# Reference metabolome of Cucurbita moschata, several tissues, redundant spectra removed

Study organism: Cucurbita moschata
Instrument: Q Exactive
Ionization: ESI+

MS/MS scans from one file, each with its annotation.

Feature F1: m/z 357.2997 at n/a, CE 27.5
Vs over 60%: m/z 55.0551 [C4H7+], 67.0551 [C5H7+], 69.0707 [C5H9+], 81.0705 [C6H9+], 83.0862 [C6H11+], 95.0861 [C7H11+], 121.1014 [C9H13+], 247.2422 [C18H31+ (loss of C3H10O4)]
S 25 to 60%: m/z 57.0708 [C4H9+], 79.0550 [C6H7+], 93.0705 [C7H9+], 97.1017 [C7H13+], 107.0857 [C8H11+], 109.1013 [C8H13+], 135.1169 [C10H15+], 149.1326 [C11H17+], 265.2528 [C18H33O+ (loss of C3H8O3)], 339.2899 [C21H39O3+ (loss of H2O)]
Interpretation: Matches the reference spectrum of MG 18:1: C21H40O4, ion [M+H]+. Double-bond position and branching are not determined. Belongs to monoacylglycerol.

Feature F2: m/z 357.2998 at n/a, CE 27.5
Vs over 60%: m/z 55.0551 [C4H7+], 67.0551 [C5H7+], 69.0707 [C5H9+], 81.0705 [C6H9+], 83.0862 [C6H11+], 93.0704 [C7H9+], 95.0860 [C7H11+], 121.1015 [C9H13+], 135.1171 [C10H15+], 247.2420 [C18H31+ (loss of C3H10O4)]
S 25 to 60%: m/z 57.0708 [C4H9+], 79.0550 [C6H7+], 97.0652 [C6H9O+], 97.1017 [C7H13+], 107.0858 [C8H11+], 109.1015 [C8H13+], 265.2524 [C18H33O+ (loss of C3H8O3)], 339.2888
Interpretation: Lipid MG 18:1 (C21H40O4, [M+H]+), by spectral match. Class: monoacylglycerol.

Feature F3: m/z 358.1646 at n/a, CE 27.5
Vs over 60%: m/z 107.0496 [C7H7O+]
S 25 to 60%: m/z 70.0659 [C4H8N+], 72.0814 [C4H10N+], 84.0813 [C5H10N+], 86.0970 [C5H12N+], 131.0494 [C9H7O+], 145.0651 [C10H9O+], 157.0652 [C11H9O+], 268.1324, 358.1648 [C20H24NO5+ precursor]
M 5 to 25%: m/z 81.0704 [C6H9+], 129.0701 [C10H9+], 185.1646, 192.1022 [C11H14NO2+ (loss of C9H10O3)], 225.0915 [C15H13O2+ (loss of C5H11NO3)], 237.0910 [C16H13O2+ (loss of C4H11NO3)], 298.1444 [C18H20NO3+ (loss of C2H4O2)], 340.1525
Interpretation: The ion is C20H24NO5+.
